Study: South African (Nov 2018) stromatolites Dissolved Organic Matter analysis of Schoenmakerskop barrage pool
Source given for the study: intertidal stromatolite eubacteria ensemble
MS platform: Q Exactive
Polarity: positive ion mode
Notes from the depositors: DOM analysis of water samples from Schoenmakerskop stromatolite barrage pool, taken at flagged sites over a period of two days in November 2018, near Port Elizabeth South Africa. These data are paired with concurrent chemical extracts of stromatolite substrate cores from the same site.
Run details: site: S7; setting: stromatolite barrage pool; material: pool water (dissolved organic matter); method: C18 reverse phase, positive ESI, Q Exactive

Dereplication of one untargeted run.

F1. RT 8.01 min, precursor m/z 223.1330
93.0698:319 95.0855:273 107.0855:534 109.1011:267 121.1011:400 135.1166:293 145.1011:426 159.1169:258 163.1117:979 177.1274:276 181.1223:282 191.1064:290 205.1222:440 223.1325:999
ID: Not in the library, but it fragments like Eremofortin B (CC(C)=C1CC2(C)C(=CC1=O)C1OC1C(O)C2C) offset by -26.0157 = -C2H2. So [M+H]+ of C13H18O3. Treat the relationship as a lead only.
Fragment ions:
  93.0698 C7H9+
  95.0855 C7H11+
  107.0855 C8H11+
  109.1011 C8H13+
  135.1166 C10H15+ (C3H4O3 lost)
  159.1169 C12H15+ (CH2O2 + H2O lost)
  163.1117 C11H15O+ (C2H4O2 lost)
  177.1274 C12H17O+ (CH2O2 lost)
  191.1064 C12H15O2+ (CH4O lost)
  205.1222 C13H17O2+ (H2O lost)
  223.1325 C13H19O3+ precursor

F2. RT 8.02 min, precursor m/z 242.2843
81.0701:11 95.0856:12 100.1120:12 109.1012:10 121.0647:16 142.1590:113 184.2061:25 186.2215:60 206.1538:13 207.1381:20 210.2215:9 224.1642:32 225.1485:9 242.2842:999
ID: Ion formula C16H36N+; adduct and structure open. Likely class: Organonitrogen compounds. Estimated probability 1.00.
Fragment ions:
  100.1120 C6H14N+
  142.1590 C9H20N+
  184.2061 C12H26N+ (C4H10 lost)
  186.2215 C12H28N+ (C4H8 lost)
  242.2842 C16H36N+ precursor

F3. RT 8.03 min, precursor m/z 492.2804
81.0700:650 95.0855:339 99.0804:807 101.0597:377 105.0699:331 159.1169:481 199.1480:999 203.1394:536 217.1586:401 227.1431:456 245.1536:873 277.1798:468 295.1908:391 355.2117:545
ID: Ion formula C23H42NO10+; adduct and structure open. Estimated probability 0.99.
Fragment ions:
  81.0700 C6H9+
  95.0855 C7H11+
  99.0804 C6H11O+
  101.0597 C5H9O2+
  105.0699 C8H9+
  159.1169 C12H15+
  199.1480 C15H19+
  217.1586 C15H21O+
  227.1431 C16H19O+
  245.1536 C16H21O2+
  295.1908 C17H27O4+
  355.2117 C19H31O6+

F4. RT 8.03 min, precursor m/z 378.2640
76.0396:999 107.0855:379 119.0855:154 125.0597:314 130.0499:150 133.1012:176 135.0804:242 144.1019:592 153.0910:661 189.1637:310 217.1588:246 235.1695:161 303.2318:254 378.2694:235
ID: Ion formula C22H36NO4+; adduct and structure open. Estimated probability 0.99.
Fragment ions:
  76.0396 C2H6NO2+
  107.0855 C8H11+
  119.0855 C9H11+
  125.0597 C7H9O2+
  130.0499 C5H8NO3+
  144.1019 C7H14NO2+
  153.0910 C9H13O2+
  189.1637 C14H21+
  217.1588 C15H21O+
  235.1695 C15H23O2+
  303.2318 C20H31O2+ (C2H5NO2 lost)

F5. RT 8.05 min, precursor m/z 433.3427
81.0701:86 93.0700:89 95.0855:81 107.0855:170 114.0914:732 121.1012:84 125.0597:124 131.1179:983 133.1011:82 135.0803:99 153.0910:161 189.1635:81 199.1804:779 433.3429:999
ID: Ion formula C26H45N2O3+; adduct and structure open. This ion alone may not settle the call. Estimated probability 0.95.
Fragment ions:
  81.0701 C6H9+
  93.0700 C7H9+
  95.0855 C7H11+
  107.0855 C8H11+
  114.0914 C6H12NO+
  125.0597 C7H9O2+
  131.1179 C6H15N2O+
  153.0910 C9H13O2+
  189.1635 C14H21+
  199.1804 C11H23N2O+
  433.3429 C26H45N2O3+ precursor

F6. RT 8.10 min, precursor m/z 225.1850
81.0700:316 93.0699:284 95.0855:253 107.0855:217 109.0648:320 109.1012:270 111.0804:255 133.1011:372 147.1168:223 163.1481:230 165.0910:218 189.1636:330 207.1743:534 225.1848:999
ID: Ion formula C14H25O2+; adduct and structure open. Estimated probability 1.00.
Fragment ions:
  81.0700 C6H9+
  93.0699 C7H9+
  95.0855 C7H11+
  107.0855 C8H11+
  109.0648 C7H9O+
  109.1012 C8H13+
  111.0804 C7H11O+
  147.1168 C11H15+ (C3H10O2 lost)
  163.1481 C12H19+ (C2H6O2 lost)
  189.1636 C14H21+ (2 H2O lost)
  207.1743 C14H23O+ (H2O lost)
  225.1848 C14H25O2+ precursor

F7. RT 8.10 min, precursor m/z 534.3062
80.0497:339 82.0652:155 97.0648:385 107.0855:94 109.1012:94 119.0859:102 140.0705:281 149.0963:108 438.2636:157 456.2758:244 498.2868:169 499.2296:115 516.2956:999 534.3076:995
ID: Ion formula C29H44NO8+; adduct and structure open. Estimated probability 0.98.
Fragment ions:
  80.0497 C5H6N+
  82.0652 C5H8N+
  97.0648 C6H9O+
  107.0855 C8H11+
  109.1012 C8H13+
  119.0859 C9H11+
  140.0705 C7H10NO2+
  149.0963 C10H13O+
  438.2636 C27H36NO4+ (C2H8O4 lost)
  456.2758 C27H38NO5+ (C2H6O3 lost)
  516.2956 C29H42NO7+ (H2O lost)
  534.3076 C29H44NO8+ precursor

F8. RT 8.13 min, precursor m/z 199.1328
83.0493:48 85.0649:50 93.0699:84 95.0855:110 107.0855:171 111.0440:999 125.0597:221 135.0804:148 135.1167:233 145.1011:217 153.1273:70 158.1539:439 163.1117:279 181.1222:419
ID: Likely formula C11H18O3 ([M+H]+, ion C11H19O3+). Estimated probability 0.96.
Fragment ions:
  83.0493 C5H7O+
  85.0649 C5H9O+
  93.0699 C7H9+
  95.0855 C7H11+
  107.0855 C8H11+ (C3H8O3 lost)
  111.0440 C6H7O2+ (C5H12O lost)
  125.0597 C7H9O2+ (C4H10O lost)
  135.1167 C10H15+ (CH2O2 + H2O lost)
  153.1273 C10H17O+ (CH2O2 lost)
  163.1117 C11H15O+ (2 H2O lost)
  181.1222 C11H17O2+ (H2O lost)

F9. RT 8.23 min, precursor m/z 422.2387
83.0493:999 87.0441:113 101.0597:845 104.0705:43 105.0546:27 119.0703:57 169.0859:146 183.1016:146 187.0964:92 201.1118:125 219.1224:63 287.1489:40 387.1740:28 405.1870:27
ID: Likely formula C19H32O9 ([M+NH4]+, ion C19H36NO9+). Estimated probability 0.96.
Fragment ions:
  83.0493 C5H7O+
  87.0441 C4H7O2+
  101.0597 C5H9O2+
  119.0703 C5H11O3+
  169.0859 C9H13O3+
  183.1016 C10H15O3+
  187.0964 C9H15O4+
  201.1118 C10H17O4+
  219.1224 C10H19O5+
  287.1489 C14H23O6+

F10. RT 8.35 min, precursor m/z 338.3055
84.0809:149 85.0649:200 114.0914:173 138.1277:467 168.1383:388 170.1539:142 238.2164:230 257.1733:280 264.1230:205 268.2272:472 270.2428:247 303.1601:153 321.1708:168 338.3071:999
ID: Ion formula C21H40NO2+; adduct and structure open. Estimated probability 0.98.
Fragment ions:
  84.0809 C5H10N+
  85.0649 C5H9O+
  114.0914 C6H12NO+
  138.1277 C9H16N+
  168.1383 C10H18NO+
  170.1539 C10H20NO+
  238.2164 C15H28NO+
  268.2272 C16H30NO2+ (C5H10 lost)
  270.2428 C16H32NO2+ (C5H8 lost)
  338.3071 C21H40NO2+ precursor

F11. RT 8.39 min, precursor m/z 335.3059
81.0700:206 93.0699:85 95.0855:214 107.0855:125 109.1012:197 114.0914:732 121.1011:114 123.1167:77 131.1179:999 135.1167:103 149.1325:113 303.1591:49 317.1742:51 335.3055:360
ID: Likely formula C21H38N2O ([M+H]+, ion C21H39N2O+). Likely class: Prenol lipids. Estimated probability 0.98.
Fragment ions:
  81.0700 C6H9+
  93.0699 C7H9+
  95.0855 C7H11+
  107.0855 C8H11+
  109.1012 C8H13+
  114.0914 C6H12NO+
  123.1167 C9H15+
  131.1179 C6H15N2O+
  135.1167 C10H15+
  149.1325 C11H17+
  335.3055 C21H39N2O+ precursor

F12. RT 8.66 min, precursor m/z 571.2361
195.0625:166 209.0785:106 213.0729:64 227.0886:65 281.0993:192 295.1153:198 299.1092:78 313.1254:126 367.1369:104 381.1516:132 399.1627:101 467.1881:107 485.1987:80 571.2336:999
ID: Likely formula C25H40O13 ([M+Na]+, ion C25H40NaO13+). Likely class: Carboxylic acids and derivatives. Estimated probability 0.98.
Structure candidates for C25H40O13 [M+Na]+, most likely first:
  COC(=O)CC(C)OC(=O)CC(C)OC(=O)CC(C)OC(=O)CC(C)OC(=O)CC(C)OC(=O)CC(C)O (in silico): 0.08
  CCC(O)C(=O)OC(CC)C(=O)OC(CC)C(=O)OC(CC)C(=O)OC(CC)C(=O)OC(CC)C(=O)OC: 0.05
  not listed: 0.87
Fragment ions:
  195.0625 C8H12NaO4+
  209.0785 C9H14NaO4+
  213.0729 C8H14NaO5+
  227.0886 C9H16NaO5+
  281.0993 C12H18NaO6+
  295.1153 C13H20NaO6+
  299.1092 C12H20NaO7+
  313.1254 C13H22NaO7+
  367.1369 C16H24NaO8+
  381.1516 C17H26NaO8+
  399.1627 C17H28NaO9+
  467.1881 C21H32NaO10+
  485.1987 C21H34NaO11+ (C4H6O2 lost)
  571.2336 C25H40NaO13+ precursor

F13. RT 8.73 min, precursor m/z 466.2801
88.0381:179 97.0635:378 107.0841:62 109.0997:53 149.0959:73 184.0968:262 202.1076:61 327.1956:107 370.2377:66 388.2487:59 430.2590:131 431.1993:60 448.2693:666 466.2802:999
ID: Ion formula C25H40NO7+; adduct and structure open. Estimated probability 0.99.
Fragment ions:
  149.0959 C10H13O+
  184.0968 C9H14NO3+
  202.1076 C9H16NO4+
  370.2377 C23H32NO3+ (C2H8O4 lost)
  388.2487 C23H34NO4+ (C2H6O3 lost)
  430.2590 C25H36NO5+ (2 H2O lost)
  448.2693 C25H38NO6+ (H2O lost)
  466.2802 C25H40NO7+ precursor

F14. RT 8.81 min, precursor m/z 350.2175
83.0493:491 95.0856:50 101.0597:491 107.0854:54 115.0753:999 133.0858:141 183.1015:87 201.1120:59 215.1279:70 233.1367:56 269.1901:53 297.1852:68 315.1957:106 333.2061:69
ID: Likely formula C16H28O7 ([M+NH4]+, ion C16H32NO7+). Estimated probability 0.94.
Fragment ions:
  83.0493 C5H7O+
  95.0856 C7H11+
  101.0597 C5H9O2+
  107.0854 C8H11+
  115.0753 C6H11O2+
  183.1015 C10H15O3+
  201.1120 C10H17O4+
  215.1279 C11H19O4+

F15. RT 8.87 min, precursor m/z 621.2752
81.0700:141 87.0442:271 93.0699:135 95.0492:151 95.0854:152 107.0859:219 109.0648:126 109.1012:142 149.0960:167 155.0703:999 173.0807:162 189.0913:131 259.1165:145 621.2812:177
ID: Ion formula C28H45O15+; adduct and structure open. Likely class: Carboxylic acids and derivatives. This ion alone may not settle the call. Estimated probability 0.92.
Fragment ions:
  81.0700 C6H9+
  87.0442 C4H7O2+
  93.0699 C7H9+
  95.0492 C6H7O+
  95.0854 C7H11+
  107.0859 C8H11+
  109.0648 C7H9O+
  109.1012 C8H13+
  149.0960 C10H13O+
  155.0703 C8H11O3+
  173.0807 C8H13O4+
  189.0913 C12H13O2+
  621.2812 C28H45O15+ precursor

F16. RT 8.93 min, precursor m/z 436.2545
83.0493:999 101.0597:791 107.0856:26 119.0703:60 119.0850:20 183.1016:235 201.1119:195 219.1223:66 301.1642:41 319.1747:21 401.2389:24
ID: Likely formula C20H34O9 ([M+NH4]+, ion C20H38NO9+). Estimated probability 0.97.
Fragment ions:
  83.0493 C5H7O+
  101.0597 C5H9O2+
  119.0703 C5H11O3+
  183.1016 C10H15O3+
  201.1119 C10H17O4+
  219.1223 C10H19O5+
  301.1642 C15H25O6+

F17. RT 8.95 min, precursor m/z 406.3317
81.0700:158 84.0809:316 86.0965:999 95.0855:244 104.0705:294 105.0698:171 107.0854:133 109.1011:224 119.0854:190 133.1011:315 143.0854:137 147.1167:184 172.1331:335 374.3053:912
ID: Ion formula C25H44NO3+; adduct and structure open. Estimated probability 0.97.
Fragment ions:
  81.0700 C6H9+
  84.0809 C5H10N+
  86.0965 C5H12N+
  95.0855 C7H11+
  104.0705 C4H10NO2+
  105.0698 C8H9+
  107.0854 C8H11+
  109.1011 C8H13+
  119.0854 C9H11+
  143.0854 C11H11+
  147.1167 C11H15+
  172.1331 C9H18NO2+
  374.3053 C24H40NO2+ (CH4O lost)

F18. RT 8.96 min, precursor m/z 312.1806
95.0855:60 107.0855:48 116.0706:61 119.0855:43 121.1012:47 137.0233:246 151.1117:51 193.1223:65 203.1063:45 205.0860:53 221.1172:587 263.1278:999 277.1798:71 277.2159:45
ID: Likely formula C16H22O5 ([M+NH4]+, ion C16H26NO5+). Estimated probability 0.90.
Fragment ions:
  95.0855 C7H11+
  107.0855 C8H11+
  119.0855 C9H11+
  137.0233 C7H5O3+
  151.1117 C10H15O+
  193.1223 C12H17O2+
  203.1063 C13H15O2+
  221.1172 C13H17O3+ (C3H9NO2 lost)
  263.1278 C15H19O4+ (CH7NO lost)

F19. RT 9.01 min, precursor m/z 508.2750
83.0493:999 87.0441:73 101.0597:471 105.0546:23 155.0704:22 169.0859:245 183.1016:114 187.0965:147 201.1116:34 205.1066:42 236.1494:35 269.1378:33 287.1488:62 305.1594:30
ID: Likely formula C23H38O11 ([M+NH4]+, ion C23H42NO11+). Likely class: Carboxylic acids and derivatives. Estimated probability 0.99.
Fragment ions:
  83.0493 C5H7O+
  87.0441 C4H7O2+
  101.0597 C5H9O2+
  169.0859 C9H13O3+
  183.1016 C10H15O3+
  187.0965 C9H15O4+
  205.1066 C9H17O5+
  287.1488 C14H23O6+

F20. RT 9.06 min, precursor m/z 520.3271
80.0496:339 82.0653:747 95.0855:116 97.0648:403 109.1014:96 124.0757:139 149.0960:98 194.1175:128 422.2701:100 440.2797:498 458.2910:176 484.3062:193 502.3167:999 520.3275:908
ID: Ion formula C29H46NO7+; adduct and structure open. Estimated probability 1.00.
Fragment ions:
  80.0496 C5H6N+
  82.0653 C5H8N+
  95.0855 C7H11+
  97.0648 C6H9O+
  109.1014 C8H13+
  124.0757 C7H10NO+
  149.0960 C10H13O+
  194.1175 C11H16NO2+
  422.2701 C27H36NO3+ (C2H10O4 lost)
  440.2797 C27H38NO4+ (C2H8O3 lost)
  458.2910 C27H40NO5+ (C2H6O2 lost)
  484.3062 C29H42NO5+ (2 H2O lost)
  502.3167 C29H44NO6+ (H2O lost)
  520.3275 C29H46NO7+ precursor

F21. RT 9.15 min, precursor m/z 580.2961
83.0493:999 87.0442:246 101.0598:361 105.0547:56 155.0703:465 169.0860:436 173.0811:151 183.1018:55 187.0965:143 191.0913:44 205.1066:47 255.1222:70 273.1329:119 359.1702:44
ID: Likely formula C26H42O13 ([M+NH4]+, ion C26H46NO13+). Likely class: Carboxylic acids and derivatives. Estimated probability 0.99.
Fragment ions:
  83.0493 C5H7O+
  87.0442 C4H7O2+
  101.0598 C5H9O2+
  105.0547 C4H9O3+
  155.0703 C8H11O3+
  169.0860 C9H13O3+
  173.0811 C8H13O4+
  183.1018 C10H15O3+
  187.0965 C9H15O4+
  191.0913 C8H15O5+
  205.1066 C9H17O5+
  255.1222 C13H19O5+
  273.1329 C13H21O6+
  359.1702 C17H27O8+

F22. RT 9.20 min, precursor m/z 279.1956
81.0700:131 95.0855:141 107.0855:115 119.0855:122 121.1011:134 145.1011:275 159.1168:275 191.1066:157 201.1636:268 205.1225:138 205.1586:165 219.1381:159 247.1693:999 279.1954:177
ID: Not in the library, but it fragments like Methyl jasmonate (CCC=CCC1C(=O)CCC1CC(=O)OC) offset by +54.0470 = +C4H6. Ion C17H27O3+, neutral C17H26O3. Treat the relationship as a lead only.
Fragment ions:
  81.0700 C6H9+
  95.0855 C7H11+
  107.0855 C8H11+
  119.0855 C9H11+
  159.1168 C12H15+
  191.1066 C12H15O2+ (C5H12O lost)
  201.1636 C15H21+ (C2H6O3 lost)
  205.1225 C13H17O2+ (C4H10O lost)
  205.1586 C14H21O+ (C3H6O2 lost)
  219.1381 C14H19O2+ (C3H8O lost)
  247.1693 C16H23O2+ (CH4O lost)
  279.1954 C17H27O3+ precursor

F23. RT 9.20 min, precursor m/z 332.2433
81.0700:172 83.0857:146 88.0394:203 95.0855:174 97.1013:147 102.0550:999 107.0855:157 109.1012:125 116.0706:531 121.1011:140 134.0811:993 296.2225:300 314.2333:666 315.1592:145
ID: Likely formula C17H33NO5 ([M+H]+, ion C17H34NO5+). Likely class: Carboxylic acids and derivatives. Estimated probability 0.95.
Fragment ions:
  81.0700 C6H9+
  83.0857 C6H11+
  88.0394 C3H6NO2+
  95.0855 C7H11+
  97.1013 C7H13+
  102.0550 C4H8NO2+
  107.0855 C8H11+
  109.1012 C8H13+
  116.0706 C5H10NO2+
  134.0811 C5H12NO3+
  296.2225 C17H30NO3+ (2 H2O lost)
  314.2333 C17H32NO4+ (H2O lost)

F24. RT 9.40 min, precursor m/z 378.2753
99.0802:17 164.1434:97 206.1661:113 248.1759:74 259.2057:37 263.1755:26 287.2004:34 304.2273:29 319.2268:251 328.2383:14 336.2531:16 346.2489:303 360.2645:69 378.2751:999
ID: Likely formula C21H35N3O3 ([M+H]+, ion C21H36N3O3+). Estimated probability 0.98.
Fragment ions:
  99.0802 C6H11O+
  164.1434 C11H18N+
  248.1759 C14H22N3O+
  259.2057 C18H27O+
  263.1755 C15H23N2O2+
  287.2004 C19H27O2+ (C2H9N3O lost)
  304.2273 C19H30NO2+ (C2H6N2O lost)
  319.2268 C20H31O3+ (CH5N3 lost)
  328.2383 C20H30N3O+ (CH6O2 lost)
  336.2531 C20H34NO3+ (CH2N2 lost)
  346.2489 C20H32N3O2+ (CH4O lost)
  360.2645 C21H34N3O2+ (H2O lost)
  378.2751 C21H36N3O3+ precursor

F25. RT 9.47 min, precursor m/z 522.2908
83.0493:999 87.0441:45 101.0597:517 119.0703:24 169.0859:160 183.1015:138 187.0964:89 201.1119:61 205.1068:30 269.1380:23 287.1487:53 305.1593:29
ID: Likely formula C24H40O11 ([M+NH4]+, ion C24H44NO11+). Likely class: Carboxylic acids and derivatives. Estimated probability 0.99.
Fragment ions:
  83.0493 C5H7O+
  87.0441 C4H7O2+
  101.0597 C5H9O2+
  169.0859 C9H13O3+
  183.1015 C10H15O3+
  187.0964 C9H15O4+
  201.1119 C10H17O4+
  287.1487 C14H23O6+

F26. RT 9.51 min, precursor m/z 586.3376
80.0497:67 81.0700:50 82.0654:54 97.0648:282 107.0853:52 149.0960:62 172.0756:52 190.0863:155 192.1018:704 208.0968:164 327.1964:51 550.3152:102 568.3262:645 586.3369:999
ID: Tentative composition C33H48NO8+. Estimated probability 0.88.
Fragment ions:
  80.0497 C5H6N+
  81.0700 C6H9+
  82.0654 C5H8N+
  97.0648 C6H9O+
  107.0853 C8H11+
  149.0960 C10H13O+
  172.0756 C11H10NO+
  190.0863 C11H12NO2+
  192.1018 C11H14NO2+
  208.0968 C11H14NO3+
  327.1964 C21H27O3+
  550.3152 C33H44NO6+ (2 H2O lost)
  568.3262 C33H46NO7+ (H2O lost)
  586.3369 C33H48NO8+ precursor

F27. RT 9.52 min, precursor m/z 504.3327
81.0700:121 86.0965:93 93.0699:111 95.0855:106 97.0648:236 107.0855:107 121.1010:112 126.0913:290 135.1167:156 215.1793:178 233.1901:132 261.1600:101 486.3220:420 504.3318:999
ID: Ion formula C29H46NO6+; adduct and structure open. Estimated probability 0.98.
Fragment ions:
  81.0700 C6H9+
  86.0965 C5H12N+
  93.0699 C7H9+
  95.0855 C7H11+
  97.0648 C6H9O+
  107.0855 C8H11+
  126.0913 C7H12NO+
  135.1167 C10H15+
  215.1793 C16H23+
  233.1901 C16H25O+
  486.3220 C29H44NO5+ (H2O lost)
  504.3318 C29H46NO6+ precursor

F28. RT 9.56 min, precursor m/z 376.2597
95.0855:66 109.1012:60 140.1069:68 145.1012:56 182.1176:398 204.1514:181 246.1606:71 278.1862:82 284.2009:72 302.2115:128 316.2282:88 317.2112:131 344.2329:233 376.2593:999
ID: Likely formula C21H33N3O3 ([M+H]+, ion C21H34N3O3+). Estimated probability 0.77.
Fragment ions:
  95.0855 C7H11+
  109.1012 C8H13+
  140.1069 C8H14NO+
  182.1176 C10H16NO2+
  204.1514 C14H20O+•
  246.1606 C14H20N3O+
  278.1862 C15H24N3O2+ (C6H10O lost)
  284.2009 C19H26NO+ (C2H8N2O2 lost)
  302.2115 C19H28NO2+ (C2H6N2O lost)
  317.2112 C20H29O3+ (CH5N3 lost)
  344.2329 C20H30N3O2+ (CH4O lost)
  376.2593 C21H34N3O3+ precursor

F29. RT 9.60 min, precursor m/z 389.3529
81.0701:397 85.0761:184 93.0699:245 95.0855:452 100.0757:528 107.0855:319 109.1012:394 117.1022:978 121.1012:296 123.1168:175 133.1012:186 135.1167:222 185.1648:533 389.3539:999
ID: Ion formula C25H45N2O+; adduct and structure open. Likely class: Prenol lipids. Estimated probability 0.91.
Fragment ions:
  81.0701 C6H9+
  85.0761 C4H9N2+
  93.0699 C7H9+
  95.0855 C7H11+
  100.0757 C5H10NO+
  107.0855 C8H11+
  109.1012 C8H13+
  117.1022 C5H13N2O+
  123.1168 C9H15+
  135.1167 C10H15+
  185.1648 C10H21N2O+
  389.3539 C25H45N2O+ precursor

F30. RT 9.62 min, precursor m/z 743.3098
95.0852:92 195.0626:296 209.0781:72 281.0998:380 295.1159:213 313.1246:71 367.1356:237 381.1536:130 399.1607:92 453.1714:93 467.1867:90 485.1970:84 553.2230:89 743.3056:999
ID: Likely formula C33H52O17 ([M+Na]+, ion C33H52NaO17+). Likely class: Carboxylic acids and derivatives. This ion alone may not settle the call. Estimated probability 0.92.
Fragment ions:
  95.0852 C7H11+
  195.0626 C8H12NaO4+
  209.0781 C9H14NaO4+
  281.0998 C12H18NaO6+
  295.1159 C13H20NaO6+
  367.1356 C16H24NaO8+
  381.1536 C19H25O8+
  743.3056 C33H52NaO17+ precursor

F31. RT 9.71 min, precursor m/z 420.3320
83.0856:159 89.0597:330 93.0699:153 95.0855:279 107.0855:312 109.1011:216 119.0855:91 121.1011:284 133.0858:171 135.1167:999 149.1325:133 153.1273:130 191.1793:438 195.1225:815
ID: Likely formula C22H42O6 ([M+NH4]+, ion C22H46NO6+). Estimated probability 0.90.
Fragment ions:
  83.0856 C6H11+
  93.0699 C7H9+
  95.0855 C7H11+
  107.0855 C8H11+
  109.1011 C8H13+
  119.0855 C9H11+
  135.1167 C10H15+
  149.1325 C11H17+
  153.1273 C10H17O+
  191.1793 C14H23+
  195.1225 C8H19O5+

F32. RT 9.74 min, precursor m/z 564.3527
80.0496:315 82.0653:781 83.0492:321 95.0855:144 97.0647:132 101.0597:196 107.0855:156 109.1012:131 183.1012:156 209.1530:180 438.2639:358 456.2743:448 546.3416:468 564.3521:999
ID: Ion formula C31H50NO8+; adduct and structure open. Estimated probability 0.93.
Fragment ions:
  80.0496 C5H6N+
  82.0653 C5H8N+
  83.0492 C5H7O+
  95.0855 C7H11+
  97.0647 C6H9O+
  101.0597 C5H9O2+
  107.0855 C8H11+
  109.1012 C8H13+
  183.1012 C10H15O3+
  209.1530 C13H21O2+
  546.3416 C31H48NO7+ (H2O lost)
  564.3521 C31H50NO8+ precursor

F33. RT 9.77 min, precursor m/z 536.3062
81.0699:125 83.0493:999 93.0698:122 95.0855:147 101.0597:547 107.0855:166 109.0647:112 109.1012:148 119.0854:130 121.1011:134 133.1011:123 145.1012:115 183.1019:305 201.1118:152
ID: Likely formula C25H42O11 ([M+NH4]+, ion C25H46NO11+). Estimated probability 0.94.
Fragment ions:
  81.0699 C6H9+
  83.0493 C5H7O+
  93.0698 C7H9+
  95.0855 C7H11+
  101.0597 C5H9O2+
  107.0855 C8H11+
  109.0647 C7H9O+
  109.1012 C8H13+
  119.0854 C9H11+
  183.1019 C10H15O3+
  201.1118 C10H17O4+
